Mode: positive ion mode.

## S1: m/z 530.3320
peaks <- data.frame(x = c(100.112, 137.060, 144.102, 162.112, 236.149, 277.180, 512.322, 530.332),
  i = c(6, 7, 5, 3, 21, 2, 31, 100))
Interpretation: Tentative composition C27H48NO9+. RT = 407 s.
Assigned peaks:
  530.332: precursor
  512.322: C27H46NO8+ loss of H2O
  277.180: C17H25O3+
  236.149: C10H22NO5+
  162.112: C7H16NO3+
  144.102: C7H14NO2+
  137.060: C8H9O2+
  100.112: C6H14N+

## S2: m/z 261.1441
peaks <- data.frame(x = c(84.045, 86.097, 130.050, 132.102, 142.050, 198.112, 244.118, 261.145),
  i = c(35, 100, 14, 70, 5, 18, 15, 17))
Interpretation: C11H20N2O5, seen as [M+H]+. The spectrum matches gamma-Glutamylleucine, CC(C)CC(N=C(O)CCC(N)C(=O)O)C(=O)O (MSI level 2). Regioisomers cannot be ruled out by MS2. Class: Organic acids and derivatives / Carboxylic acids and derivatives. RT = 164 s.
Assigned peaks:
  261.145: precursor
  244.118: C11H18NO5+ loss of NH3
  198.112: C10H16NO3+ loss of CH5NO2
  142.050: C6H8NO3+
  132.102: C6H14NO2+
  130.050: C5H8NO3+
  86.097: C5H12N+
  84.045: C4H6NO+

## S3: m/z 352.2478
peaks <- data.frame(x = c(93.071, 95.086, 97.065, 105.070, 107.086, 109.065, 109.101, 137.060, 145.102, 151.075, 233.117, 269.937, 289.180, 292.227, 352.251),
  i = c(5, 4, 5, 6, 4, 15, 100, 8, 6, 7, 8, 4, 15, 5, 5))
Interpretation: C20H34NO4+; most likely C20H30O4 as [M+NH4]+. No structure assigned. Class: Prenol lipids. RT = 396 s.
Assigned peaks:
  352.251: precursor
  292.227: C18H30NO2+ loss of C2H4O2
  289.180: C18H25O3+ loss of C2H9NO
  151.075: C9H11O2+
  145.102: C11H13+
  137.060: C8H9O2+
  109.101: C8H13+
  109.065: C7H9O+
  107.086: C8H11+
  105.070: C8H9+
  97.065: C6H9O+
  95.086: C7H11+
  93.071: C7H9+

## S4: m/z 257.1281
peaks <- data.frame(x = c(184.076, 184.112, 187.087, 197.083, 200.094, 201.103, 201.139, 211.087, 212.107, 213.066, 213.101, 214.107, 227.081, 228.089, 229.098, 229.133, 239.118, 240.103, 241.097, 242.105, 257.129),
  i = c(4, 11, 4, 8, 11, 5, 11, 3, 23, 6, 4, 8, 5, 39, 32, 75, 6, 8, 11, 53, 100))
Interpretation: The ion is C15H17N2O2+. RT = 371 s.
Assigned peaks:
  257.129: precursor
  242.105: C14H14N2O2+•
  241.097: C14H13N2O2+ loss of CH4
  240.103: C15H14NO2+ loss of NH3
  239.118: C15H15N2O+ loss of H2O
  229.133: C14H17N2O+ loss of CO
  229.098: C13H13N2O2+ loss of C2H4
  228.089: C13H12N2O2+•
  227.081: C13H11N2O2+ loss of C2H6
  213.066: C12H9N2O2+ loss of C3H8
  212.107: C14H14NO+ loss of CH3NO
  211.087: C13H11N2O+ loss of C2H6O
  201.139: C13H17N2+ loss of C2O2
  201.103: C12H13N2O+ loss of C3H4O
  200.094: C12H12N2O+•
  197.083: C13H11NO+•
  187.087: C11H11N2O+ loss of C4H6O
  184.112: C13H14N+ loss of C2H3NO2
  184.076: C12H10NO+ loss of C3H7NO

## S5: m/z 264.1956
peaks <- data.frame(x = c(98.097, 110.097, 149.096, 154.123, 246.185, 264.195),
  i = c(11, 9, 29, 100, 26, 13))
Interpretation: The ion is C16H26NO2+. RT = 196 s.
Assigned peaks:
  264.195: precursor
  246.185: C16H24NO+ loss of H2O
  154.123: C9H16NO+
  149.096: C10H13O+
  110.097: C7H12N+
  98.097: C6H12N+

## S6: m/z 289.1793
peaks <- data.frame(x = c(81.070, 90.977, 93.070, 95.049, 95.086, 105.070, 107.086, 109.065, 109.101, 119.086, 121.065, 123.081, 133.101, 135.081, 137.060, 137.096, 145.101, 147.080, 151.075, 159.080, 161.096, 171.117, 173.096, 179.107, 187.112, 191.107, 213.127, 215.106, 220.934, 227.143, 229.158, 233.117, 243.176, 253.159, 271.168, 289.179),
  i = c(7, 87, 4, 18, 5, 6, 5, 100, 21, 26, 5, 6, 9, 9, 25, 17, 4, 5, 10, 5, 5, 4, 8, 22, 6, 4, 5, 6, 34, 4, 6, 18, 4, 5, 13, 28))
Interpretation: The ion is C18H25O3+. RT = 395 s.
Assigned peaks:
  289.179: precursor
  253.159: C18H21O+ loss of 2 H2O
  243.176: C17H23O+ loss of CH2O2
  233.117: C14H17O3+ loss of C4H8
  229.158: C16H21O+ loss of C2H4O2
  227.143: C16H19O+ loss of C2H6O2
  215.106: C14H15O2+ loss of C4H10O
  213.127: C15H17O+ loss of C3H8O2
  191.107: C12H15O2+ loss of C6H10O
  187.112: C13H15O+
  179.107: C11H15O2+
  173.096: C12H13O+
  171.117: C13H15+
  161.096: C11H13O+
  159.080: C11H11O+
  151.075: C9H11O2+
  147.080: C10H11O+
  145.101: C11H13+
  137.096: C9H13O+
  137.060: C8H9O2+
  135.081: C9H11O+
  123.081: C8H11O+
  121.065: C8H9O+
  119.086: C9H11+
  109.101: C8H13+
  109.065: C7H9O+
  107.086: C8H11+
  105.070: C8H9+
  95.086: C7H11+
  95.049: C6H7O+
  93.070: C7H9+
  81.070: C6H9+

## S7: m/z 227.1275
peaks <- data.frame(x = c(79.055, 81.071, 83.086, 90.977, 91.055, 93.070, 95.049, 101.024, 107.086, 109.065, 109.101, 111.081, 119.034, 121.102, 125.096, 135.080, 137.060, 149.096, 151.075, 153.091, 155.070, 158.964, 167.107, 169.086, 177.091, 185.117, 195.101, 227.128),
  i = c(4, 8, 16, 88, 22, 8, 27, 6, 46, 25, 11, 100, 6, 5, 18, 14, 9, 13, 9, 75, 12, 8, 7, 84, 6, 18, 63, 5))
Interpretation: C12H19O4+; most likely C12H18O4 as [M+H]+. No structure assigned. Class: Keto acids and derivatives. RT = 335 s.
Assigned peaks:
  227.128: precursor
  195.101: C11H15O3+ loss of CH4O
  185.117: C10H17O3+ loss of C2H2O
  177.091: C11H13O2+ loss of CH6O2
  169.086: C9H13O3+ loss of C3H6O
  167.107: C10H15O2+ loss of C2H4O2
  155.070: C8H11O3+ loss of C4H8O
  153.091: C9H13O2+ loss of C3H6O2
  151.075: C9H11O2+ loss of C3H8O2
  149.096: C10H13O+ loss of C2H6O3
  137.060: C8H9O2+ loss of C4H10O2
  135.080: C9H11O+ loss of C3H8O3
  125.096: C8H13O+
  119.034: C4H7O4+
  111.081: C7H11O+
  109.101: C8H13+
  109.065: C7H9O+
  107.086: C8H11+
  101.024: C4H5O3+
  95.049: C6H7O+
  93.070: C7H9+
  91.055: C7H7+
  83.086: C6H11+
  81.071: C6H9+
  79.055: C6H7+

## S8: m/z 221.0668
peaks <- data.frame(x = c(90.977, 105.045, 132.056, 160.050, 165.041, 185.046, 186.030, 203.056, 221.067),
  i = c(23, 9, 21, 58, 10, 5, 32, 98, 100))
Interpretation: C9H8N4O3, seen as [M+H]+. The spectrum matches 6-propionylpteridine-2,4(1H,3H)-dione, CCC(=O)c1cnc2[nH]c(=O)[nH]c(=O)c2n1 (MSI level 2). (Organoheterocyclic compounds > Pteridines and derivatives). RT = 198 s.
Assigned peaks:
  221.067: precursor
  203.056: C9H7N4O2+ loss of H2O
  185.046: C9H5N4O+ loss of 2 H2O
  165.041: C6H5N4O2+ loss of C3H4O
  160.050: C8H6N3O+ loss of CH3NO2
  132.056: C7H6N3+ loss of C2H3NO3
  105.045: C6H5N2+

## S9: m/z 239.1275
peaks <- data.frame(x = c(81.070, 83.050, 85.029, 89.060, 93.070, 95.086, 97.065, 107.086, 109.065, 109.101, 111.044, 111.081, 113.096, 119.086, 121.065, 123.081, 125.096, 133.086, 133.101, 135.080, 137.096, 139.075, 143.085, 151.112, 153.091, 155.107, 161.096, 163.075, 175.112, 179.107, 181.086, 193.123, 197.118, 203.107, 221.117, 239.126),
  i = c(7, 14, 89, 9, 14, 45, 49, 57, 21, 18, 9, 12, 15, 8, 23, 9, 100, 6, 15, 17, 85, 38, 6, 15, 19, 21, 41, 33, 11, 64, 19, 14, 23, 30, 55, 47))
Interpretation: C13H19O4+; most likely C13H18O4 as [M+H]+. No structure assigned. RT = 363 s.
Assigned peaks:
  239.126: precursor
  221.117: C13H17O3+ loss of H2O
  203.107: C13H15O2+ loss of 2 H2O
  197.118: C11H17O3+ loss of C2H2O
  193.123: C12H17O2+ loss of CH2O2
  181.086: C10H13O3+ loss of C3H6O
  179.107: C11H15O2+ loss of C2H4O2
  175.112: C12H15O+ loss of CH2O2 + H2O
  163.075: C10H11O2+ loss of C3H8O2
  161.096: C11H13O+ loss of C2H6O3
  155.107: C9H15O2+ loss of C4H4O2
  153.091: C9H13O2+ loss of C4H6O2
  151.112: C10H15O+ loss of C3H4O3
  143.085: C11H11+ loss of C2H8O4
  139.075: C8H11O2+
  137.096: C9H13O+
  135.080: C9H11O+
  125.096: C8H13O+
  123.081: C8H11O+
  121.065: C8H9O+
  119.086: C9H11+
  113.096: C7H13O+
  111.081: C7H11O+
  111.044: C6H7O2+
  109.101: C8H13+
  109.065: C7H9O+
  107.086: C8H11+
  97.065: C6H9O+
  95.086: C7H11+
  93.070: C7H9+
  89.060: C4H9O2+
  85.029: C4H5O2+
  83.050: C5H7O+
  81.070: C6H9+

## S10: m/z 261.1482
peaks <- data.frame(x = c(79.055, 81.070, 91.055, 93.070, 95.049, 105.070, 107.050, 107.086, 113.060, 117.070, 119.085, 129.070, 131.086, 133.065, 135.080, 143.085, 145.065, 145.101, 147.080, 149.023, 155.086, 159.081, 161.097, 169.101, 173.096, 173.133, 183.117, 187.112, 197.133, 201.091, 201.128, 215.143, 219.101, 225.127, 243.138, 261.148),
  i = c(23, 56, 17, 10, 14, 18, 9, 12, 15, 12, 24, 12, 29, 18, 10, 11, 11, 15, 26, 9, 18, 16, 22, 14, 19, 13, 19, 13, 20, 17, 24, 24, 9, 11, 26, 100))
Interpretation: The ion is C16H21O3+. RT = 382 s.
Assigned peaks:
  261.148: precursor
  243.138: C16H19O2+ loss of H2O
  225.127: C16H17O+ loss of 2 H2O
  219.101: C13H15O3+ loss of C3H6
  215.143: C15H19O+ loss of CH2O2
  201.128: C14H17O+ loss of C2H4O2
  201.091: C13H13O2+ loss of C3H8O
  197.133: C15H17+ loss of CH2O2 + H2O
  187.112: C13H15O+ loss of C3H6O2
  183.117: C14H15+ loss of C2H6O3
  173.133: C13H17+ loss of C3H4O3
  173.096: C12H13O+ loss of C4H8O2
  169.101: C13H13+ loss of C3H8O3
  161.097: C11H13O+
  159.081: C11H11O+
  155.086: C12H11+
  149.023: C8H5O3+
  147.080: C10H11O+
  145.101: C11H13+
  145.065: C10H9O+
  143.085: C11H11+
  135.080: C9H11O+
  133.065: C9H9O+
  131.086: C10H11+
  129.070: C10H9+
  119.085: C9H11+
  117.070: C9H9+
  113.060: C6H9O2+
  107.086: C8H11+
  107.050: C7H7O+
  105.070: C8H9+
  95.049: C6H7O+
  93.070: C7H9+
  91.055: C7H7+
  81.070: C6H9+
  79.055: C6H7+

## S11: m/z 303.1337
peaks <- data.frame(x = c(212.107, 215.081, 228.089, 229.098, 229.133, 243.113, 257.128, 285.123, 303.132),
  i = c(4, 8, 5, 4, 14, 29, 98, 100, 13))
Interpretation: C16H19N2O4+; most likely C16H18N2O4 as [M+H]+. No structure assigned. RT = 346 s.
Assigned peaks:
  303.132: precursor
  285.123: C16H17N2O3+ loss of H2O
  257.128: C15H17N2O2+ loss of CH2O2
  243.113: C14H15N2O2+ loss of C2H4O2
  229.133: C14H17N2O+ loss of C2H2O3
  229.098: C13H13N2O2+ loss of C3H6O2
  215.081: C12H11N2O2+ loss of C4H8O2
  212.107: C14H14NO+ loss of C2H5NO3
Chance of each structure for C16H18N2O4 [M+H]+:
  C=CC1=C(C)C(=CC2=C(C)C(CCC(=O)O)C(=O)N2)NC1=O 38%
  C=CC1=C(C)C(=O)NC1=CC1=C(C)C(CCC(=O)O)C(=O)N1 35%
  something else 27%

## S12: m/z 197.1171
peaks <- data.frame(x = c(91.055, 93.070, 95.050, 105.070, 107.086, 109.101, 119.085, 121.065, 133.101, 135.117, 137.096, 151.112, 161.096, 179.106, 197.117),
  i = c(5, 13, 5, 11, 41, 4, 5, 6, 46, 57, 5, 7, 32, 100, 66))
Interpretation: Loliolide, C11H16O3, [M+H]+, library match (level 2). SMILES C1(O)CC(C)(C)C2=CC(=O)OC2(C)C1. Compound class: Organoheterocyclic compounds / Benzofurans. RT = 272 s.
Assigned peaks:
  197.117: precursor
  179.106: C11H15O2+ loss of H2O
  161.096: C11H13O+ loss of 2 H2O
  151.112: C10H15O+ loss of CH2O2
  137.096: C9H13O+ loss of C2H4O2
  135.117: C10H15+ loss of CH2O3
  121.065: C8H9O+ loss of C3H8O2
  119.085: C9H11+ loss of C2H6O3
  109.101: C8H13+ loss of C3H4O3
  107.086: C8H11+ loss of C3H6O3
  105.070: C8H9+ loss of C3H8O3
  95.050: C6H7O+
  93.070: C7H9+
  91.055: C7H7+

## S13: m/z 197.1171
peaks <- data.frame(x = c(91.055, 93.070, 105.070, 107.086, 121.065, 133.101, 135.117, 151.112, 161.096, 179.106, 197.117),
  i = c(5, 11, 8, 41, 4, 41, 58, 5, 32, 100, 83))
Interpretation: Loliolide, C11H16O3, [M+H]+, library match (level 2). SMILES CC1(C)CC(O)CC2(C)OC(=O)C=C12. Belongs to Benzofurans. RT = 294 s.
Assigned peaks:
  197.117: precursor
  179.106: C11H15O2+ loss of H2O
  161.096: C11H13O+ loss of 2 H2O
  151.112: C10H15O+ loss of CH2O2
  135.117: C10H15+ loss of CH2O3
  121.065: C8H9O+ loss of C3H8O2
  107.086: C8H11+ loss of C3H6O3
  105.070: C8H9+ loss of C3H8O3
  93.070: C7H9+
  91.055: C7H7+

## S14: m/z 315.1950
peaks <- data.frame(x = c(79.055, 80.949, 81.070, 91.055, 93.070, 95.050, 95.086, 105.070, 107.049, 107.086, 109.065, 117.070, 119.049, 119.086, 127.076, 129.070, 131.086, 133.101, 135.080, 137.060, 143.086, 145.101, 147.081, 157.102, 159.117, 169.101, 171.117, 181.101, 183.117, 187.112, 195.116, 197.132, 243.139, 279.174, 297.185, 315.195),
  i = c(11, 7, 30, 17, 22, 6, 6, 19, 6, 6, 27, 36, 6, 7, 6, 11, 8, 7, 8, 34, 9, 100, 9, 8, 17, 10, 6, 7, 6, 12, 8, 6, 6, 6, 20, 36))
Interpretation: The ion is C20H27O3+. RT = 408 s.
Assigned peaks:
  315.195: precursor
  297.185: C20H25O2+ loss of H2O
  279.174: C20H23O+ loss of 2 H2O
  243.139: C16H19O2+ loss of C4H8O
  197.132: C15H17+
  195.116: C15H15+
  187.112: C13H15O+
  183.117: C14H15+
  181.101: C14H13+
  171.117: C13H15+
  169.101: C13H13+
  159.117: C12H15+
  157.102: C12H13+
  147.081: C10H11O+
  145.101: C11H13+
  143.086: C11H11+
  137.060: C8H9O2+
  135.080: C9H11O+
  131.086: C10H11+
  129.070: C10H9+
  127.076: C7H11O2+
  119.086: C9H11+
  119.049: C8H7O+
  117.070: C9H9+
  109.065: C7H9O+
  107.086: C8H11+
  107.049: C7H7O+
  105.070: C8H9+
  95.086: C7H11+
  95.050: C6H7O+
  93.070: C7H9+
  91.055: C7H7+
  81.070: C6H9+
  79.055: C6H7+

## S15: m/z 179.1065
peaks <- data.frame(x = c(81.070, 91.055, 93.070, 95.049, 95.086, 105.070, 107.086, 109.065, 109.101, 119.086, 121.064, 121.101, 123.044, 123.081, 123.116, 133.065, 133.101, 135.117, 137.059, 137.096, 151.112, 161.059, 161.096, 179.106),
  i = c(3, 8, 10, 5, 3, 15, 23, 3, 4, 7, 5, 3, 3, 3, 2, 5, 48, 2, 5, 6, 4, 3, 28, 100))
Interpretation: The ion is C11H15O2+. May be an in-source fragment of S13. RT = 294 s.
Assigned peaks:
  179.106: precursor
  161.096: C11H13O+ loss of H2O
  151.112: C10H15O+ loss of CO
  137.096: C9H13O+ loss of C2H2O
  137.059: C8H9O2+ loss of C3H6
  135.117: C10H15+ loss of CO2
  133.065: C9H9O+ loss of C2H6O
  123.081: C8H11O+ loss of C3H4O
  123.044: C7H7O2+ loss of C4H8
  121.064: C8H9O+ loss of C3H6O
  119.086: C9H11+ loss of C2H4O2
  109.101: C8H13+ loss of C3H2O2
  109.065: C7H9O+ loss of C4H6O
  107.086: C8H11+ loss of C3H4O2
  105.070: C8H9+ loss of C3H6O2
  95.086: C7H11+ loss of C4H4O2
  95.049: C6H7O+ loss of C5H8O
  93.070: C7H9+ loss of C4H6O2
  91.055: C7H7+ loss of C4H8O2
  81.070: C6H9+ loss of C5H6O2

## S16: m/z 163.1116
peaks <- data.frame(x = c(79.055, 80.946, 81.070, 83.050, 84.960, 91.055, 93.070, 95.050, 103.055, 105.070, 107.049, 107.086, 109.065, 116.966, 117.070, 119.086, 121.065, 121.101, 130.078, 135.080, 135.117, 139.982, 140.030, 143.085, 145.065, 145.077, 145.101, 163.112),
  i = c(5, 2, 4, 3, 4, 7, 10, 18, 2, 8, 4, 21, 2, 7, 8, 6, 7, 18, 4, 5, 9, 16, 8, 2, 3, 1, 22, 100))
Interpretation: The ion is C11H15O+. RT = 254 s.
Assigned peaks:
  163.112: precursor
  145.101: C11H13+ loss of H2O
  135.117: C10H15+ loss of CO
  135.080: C9H11O+ loss of C2H4
  130.078: C10H10+•
  121.065: C8H9O+ loss of C3H6
  119.086: C9H11+ loss of C2H4O
  117.070: C9H9+ loss of C2H6O
  109.065: C7H9O+ loss of C4H6
  107.086: C8H11+ loss of C3H4O
  107.049: C7H7O+ loss of C4H8
  105.070: C8H9+ loss of C3H6O
  103.055: C8H7+ loss of C3H8O
  95.050: C6H7O+ loss of C5H8
  93.070: C7H9+ loss of C4H6O
  91.055: C7H7+ loss of C4H8O
  83.050: C5H7O+ loss of C6H8
  81.070: C6H9+ loss of C5H6O
  79.055: C6H7+ loss of C5H8O

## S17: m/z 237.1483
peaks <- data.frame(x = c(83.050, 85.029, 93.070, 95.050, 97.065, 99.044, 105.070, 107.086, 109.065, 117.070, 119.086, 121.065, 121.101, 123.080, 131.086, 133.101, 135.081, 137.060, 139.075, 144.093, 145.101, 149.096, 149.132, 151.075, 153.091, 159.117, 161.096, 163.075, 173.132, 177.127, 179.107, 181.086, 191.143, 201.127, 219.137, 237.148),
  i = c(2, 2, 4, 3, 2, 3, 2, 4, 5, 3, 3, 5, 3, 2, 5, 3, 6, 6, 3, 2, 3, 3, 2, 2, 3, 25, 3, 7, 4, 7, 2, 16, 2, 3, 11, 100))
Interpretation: C14H21O3+; most likely C14H20O3 as [M+H]+. No structure assigned. RT = 390 s.
Assigned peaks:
  237.148: precursor
  219.137: C14H19O2+ loss of H2O
  201.127: C14H17O+ loss of 2 H2O
  191.143: C13H19O+ loss of CH2O2
  181.086: C10H13O3+ loss of C4H8
  179.107: C11H15O2+ loss of C3H6O
  177.127: C12H17O+ loss of C2H4O2
  173.132: C13H17+ loss of CH2O2 + H2O
  163.075: C10H11O2+ loss of C4H10O
  161.096: C11H13O+ loss of C3H8O2
  159.117: C12H15+ loss of C2H6O3
  153.091: C9H13O2+ loss of C5H8O
  151.075: C9H11O2+ loss of C5H10O
  149.132: C11H17+ loss of C3H4O3
  149.096: C10H13O+ loss of C4H8O2
  145.101: C11H13+ loss of C3H8O3
  139.075: C8H11O2+ loss of C6H10O
  137.060: C8H9O2+
  135.081: C9H11O+
  131.086: C10H11+
  123.080: C8H11O+
  121.065: C8H9O+
  119.086: C9H11+
  117.070: C9H9+
  109.065: C7H9O+
  107.086: C8H11+
  105.070: C8H9+
  99.044: C5H7O2+
  97.065: C6H9O+
  95.050: C6H7O+
  93.070: C7H9+
  85.029: C4H5O2+
  83.050: C5H7O+

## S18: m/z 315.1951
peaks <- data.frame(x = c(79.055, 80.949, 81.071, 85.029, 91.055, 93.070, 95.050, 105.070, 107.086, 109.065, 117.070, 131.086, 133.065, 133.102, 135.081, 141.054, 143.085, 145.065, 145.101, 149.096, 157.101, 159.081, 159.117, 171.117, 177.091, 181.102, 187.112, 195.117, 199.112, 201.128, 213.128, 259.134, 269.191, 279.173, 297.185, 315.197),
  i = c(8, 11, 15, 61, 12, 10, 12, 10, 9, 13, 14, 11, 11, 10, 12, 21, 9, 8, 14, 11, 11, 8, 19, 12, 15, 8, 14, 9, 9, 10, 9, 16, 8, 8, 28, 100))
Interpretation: The ion is C20H27O3+. RT = 363 s.
Assigned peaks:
  315.197: precursor
  297.185: C20H25O2+ loss of H2O
  269.191: C19H25O+ loss of CH2O2
  259.134: C16H19O3+ loss of C4H8
  213.128: C15H17O+
  201.128: C14H17O+
  199.112: C14H15O+
  195.117: C15H15+
  187.112: C13H15O+
  181.102: C14H13+
  177.091: C11H13O2+
  171.117: C13H15+
  159.117: C12H15+
  159.081: C11H11O+
  157.101: C12H13+
  149.096: C10H13O+
  145.101: C11H13+
  145.065: C10H9O+
  143.085: C11H11+
  141.054: C7H9O3+
  135.081: C9H11O+
  133.065: C9H9O+
  131.086: C10H11+
  117.070: C9H9+
  109.065: C7H9O+
  107.086: C8H11+
  105.070: C8H9+
  95.050: C6H7O+
  93.070: C7H9+
  91.055: C7H7+
  85.029: C4H5O2+
  81.071: C6H9+
  79.055: C6H7+

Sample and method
Source given for the study: environmental samples
MS platform: Q Exactive
Preparation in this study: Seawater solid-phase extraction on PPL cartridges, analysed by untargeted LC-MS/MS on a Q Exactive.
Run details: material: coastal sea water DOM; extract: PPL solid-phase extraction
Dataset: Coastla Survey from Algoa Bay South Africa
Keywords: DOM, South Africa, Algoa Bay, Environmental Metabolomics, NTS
